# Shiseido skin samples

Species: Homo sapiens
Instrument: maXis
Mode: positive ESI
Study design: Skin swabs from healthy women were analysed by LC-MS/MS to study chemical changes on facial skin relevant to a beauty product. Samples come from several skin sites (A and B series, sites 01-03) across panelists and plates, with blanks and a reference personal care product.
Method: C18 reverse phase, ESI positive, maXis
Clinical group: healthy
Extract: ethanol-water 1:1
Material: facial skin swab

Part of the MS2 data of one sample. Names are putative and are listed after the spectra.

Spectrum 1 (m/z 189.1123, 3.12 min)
189.113 <999> precursor / 125.096 <206> C8H13O+ loss of CH2O2 + H2O / 171.103 <163> C9H15O3+ loss of H2O / 107.086 <79> C8H11+ loss of CH6O4 / 83.086 <40> C6H11+ / 97.103 <38> C7H13+ loss of C2H4O4 / 153.090 <28> C9H13O2+ loss of 2 H2O / 93.067 <23> / 173.102 <18> / 170.982 <12>
Spectrum 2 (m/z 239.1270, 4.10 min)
163.076 <999> C10H11O2+ loss of C3H8O2 / 117.091 <154> C6H13O2+ / 105.034 <150> C7H5O+ / 164.074 <59> / 91.056 <45> C7H7+ / 215.021 <35> / 106.052 <32> / 239.125 <32> / 211.064 <29> / 105.063 <25> / 99.076 <23>
Spectrum 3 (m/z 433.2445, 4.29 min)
245.138 <999> C12H21O5+ / 227.128 <562> C12H19O4+ / 415.231 <438> C21H35O8+ loss of H2O / 397.222 <201> C21H33O7+ loss of 2 H2O / 228.131 <176> / 189.115 <106> / 431.246 <105> / 125.098 <103> / 416.236 <97> / 171.101 <90> C9H15O3+ / 398.229 <74> / 181.046 <69> / 246.143 <67> / 247.142 <67> / 417.228 <66> / 293.151 <61> / 229.131 <61> / 320.194 <61> / 213.116 <60> / 98.105 <57> / 386.885 <56> / 416.271 <53>
Spectrum 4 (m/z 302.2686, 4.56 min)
266.247 <999> C17H32NO+ loss of 2 H2O / 226.216 <398> C14H28NO+ loss of C3H8O2 / 236.238 <176> C16H30N+ loss of CH6O3 / 284.223 <164> / 267.252 <149> / 284.258 <110> C17H34NO2+ loss of H2O / 264.232 <74> / 227.228 <54> / 200.199 <49> C12H26NO+ / 259.022 <47> / 246.227 <41> / 249.226 <41> / 268.257 <37> / 259.095 <36> / 235.222 <35> / 285.261 <32> / 222.233 <30> / 107.082 <29> / 159.074 <29> / 226.268 <29> / 234.218 <29> / 248.239 <29>
Spectrum 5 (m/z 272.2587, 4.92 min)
254.249 <999> C16H32NO+ loss of H2O / 272.259 <216> precursor / 255.256 <140> / 94.076 <56> / 236.234 <50> / 224.242 <50> / 121.100 <43> C9H13+ / 252.977 <37> / 104.073 <36> / 217.035 <33> / 212.236 <27> / 183.177 <26> / 256.265 <25> / 252.777 <24> / 255.159 <20>
Spectrum 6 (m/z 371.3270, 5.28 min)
268.263 <999> C17H34NO+ / 371.326 <189> precursor / 269.267 <188>
Spectrum 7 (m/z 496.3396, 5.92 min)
496.339 <999> precursor / 184.074 <349> / 185.074 <166> / 485.706 <137> / 359.069 <102> / 368.277 <95> C21H38NO4+ / 93.063 <94> / 104.108 <93> C5H14NO+ / 125.058 <83> C7H9O2+ / 236.149 <83> / 494.792 <79> / 205.140 <77> / 286.265 <76> / 382.192 <74> / 330.883 <73> / 367.897 <70> / 179.000 <69> / 321.188 <69> / 285.242 <67> C17H33O3+ / 287.189 <66> / 346.207 <66> / 172.999 <65> C6H6O4P+
Spectrum 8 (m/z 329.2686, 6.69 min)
237.221 <999> C16H29O+ loss of C3H8O3 / 329.268 <893> precursor / 311.257 <794> C19H35O3+ loss of H2O / 219.208 <542> C16H27+ / 312.260 <228> / 121.102 <226> C9H13+ / 109.101 <209> C8H13+ / 123.117 <190> C9H15+ / 135.117 <190> C10H15+ / 103.039 <173> C4H7O3+ / 95.088 <165> / 255.230 <164> C16H31O2+ loss of C3H6O2 / 151.150 <154> / 137.135 <92> / 233.055 <82> / 237.260 <72> C17H33+ loss of C2H4O4 / 238.223 <71> / 149.133 <67> C11H17+ / 172.174 <64> / 256.250 <59> / 122.102 <57> / 313.242 <56>
Spectrum 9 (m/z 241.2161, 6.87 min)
223.205 <999> C15H27O+ loss of H2O / 205.196 <704> C15H25+ loss of 2 H2O / 241.215 <479> precursor / 149.133 <450> / 149.011 <290> / 135.117 <257> / 95.086 <206> C7H11+ / 224.212 <167> / 157.126 <140> / 97.065 <129> C6H9O+ / 139.106 <126> / 109.099 <120> / 123.119 <114> / 143.107 <114> C8H15O2+ loss of C7H14 / 125.131 <106> C9H17+ / 111.118 <100> C8H15+ / 121.103 <100> C9H13+ / 163.145 <86> / 199.169 <86> C12H23O2+ loss of C3H6 / 112.085 <84> / 113.098 <75> C7H13O+ / 100.117 <74>
Spectrum 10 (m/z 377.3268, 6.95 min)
195.123 <999> C8H19O5+ / 133.085 <238> / 196.121 <164> / 232.113 <132> / 367.689 <130> / 249.821 <117> / 89.058 <110> / 149.058 <107> / 107.069 <104> C4H11O3+ / 230.046 <102> / 316.161 <95> / 359.876 <90> / 134.088 <81> / 332.855 <78> / 359.184 <76> / 283.180 <61> / 285.119 <61> / 188.986 <56> / 375.286 <56> / 213.165 <50> / 196.082 <44> / 263.123 <35>
Spectrum 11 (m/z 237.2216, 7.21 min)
237.221 <999> precursor / 219.213 <319> C16H27+ loss of H2O / 109.100 <110> C8H13+ / 93.069 <91> C7H9+ / 97.102 <82> C7H13+ / 135.118 <76> C10H15+ / 220.210 <76> / 163.150 <70> / 192.188 <69> / 123.125 <69> / 137.134 <59> C10H17+ / 149.131 <59> C11H17+ loss of C5H12O / 95.087 <52> C7H11+ / 108.087 <51> / 130.998 <45> / 174.061 <44> / 181.051 <44> / 177.159 <42> / 125.136 <42> / 151.145 <41> / 231.098 <40> / 185.033 <39>
Spectrum 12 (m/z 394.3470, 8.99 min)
394.347 <999> precursor / 322.254 <130> C23H32N+ loss of C5H12 / 323.253 <62> / 158.967 <18> / 154.082 <13> / 378.315 <12> C27H40N+ loss of CH4 / 250.161 <11> / 236.149 <11> / 219.093 <11> / 316.934 <10> / 208.909 <9> / 304.108 <9> / 392.248 <8> / 135.022 <6>

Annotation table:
1 (189.1123): Azelaic acid, C9H16O4, [M+H]+, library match (level 2). SMILES O=C(O)CCCCCCCC(=O)O. (Fatty Acyls)
2 (239.1270): Likely formula C13H18O4 ([M+H]+, ion C13H19O4+). Likely class: Benzene and substituted derivatives.
Ranked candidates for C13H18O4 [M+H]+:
- 1-(2-hydroxypropoxy)propan-2-yl benzoate, CC(O)COCC(C)OC(=O)c1ccccc1 30%
- 3-(3-hydroxypropoxy)propyl benzoate, O=C(OCCCOCCCO)c1ccccc1 12%
- 2-(2-hydroxypropoxy)propyl benzoate, CC(O)COC(C)COC(=O)c1ccccc1 6%
- 1-(1-hydroxypropan-2-yloxy)propan-2-yl benzoate, CC(CO)OCC(C)OC(=O)c1ccccc1 6%
- 2-(1-hydroxypropan-2-yloxy)propyl benzoate, CC(CO)OC(C)COC(=O)c1ccccc1 3%
- something else 43%
3 (433.2445): Ion formula probably C21H37O9+.
4 (302.2686): Likely formula C17H35NO3 ([M+H]+, ion C17H36NO3+).
Ranked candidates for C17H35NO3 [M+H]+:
- 2-(hydroxymethyl)-6-undecylpiperidine-3,4-diol, CCCCCCCCCCCC1CC(O)C(O)C(CO)N1 7%
- 2-dodecyl-5-(hydroxymethyl)pyrrolidine-3,4-diol, CCCCCCCCCCCCC1NC(CO)C(O)C1O 6%
- something else 87%
5 (272.2587): Likely formula C16H33NO2 ([M+H]+, ion C16H34NO2+).
6 (371.3270): Composition C21H43N2O3+; not identified further.
7 (496.3396): Lipid: LPC 16:0 (C24H50NO7P, [M+H]+). The spectrum gives chain length, not branching or attachment site.
8 (329.2686): Composition C19H37O4+; not identified further.
9 (241.2161): Composition C15H29O2+; not identified further.
10 (377.3268): Composition C21H45O5+; not identified further. Another ion of the same compound would help confirm this.
11 (237.2216): Composition C16H29O+; not identified further.
12 (394.3470): Likely formula C28H43N ([M+H]+, ion C28H44N+).
Ranked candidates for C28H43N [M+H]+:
- DODPA, CC(C)(C)CC(C)(C)c1ccc(Nc2ccc(C(C)(C)CC(C)(C)C)cc2)cc1 49%
- something else 51%
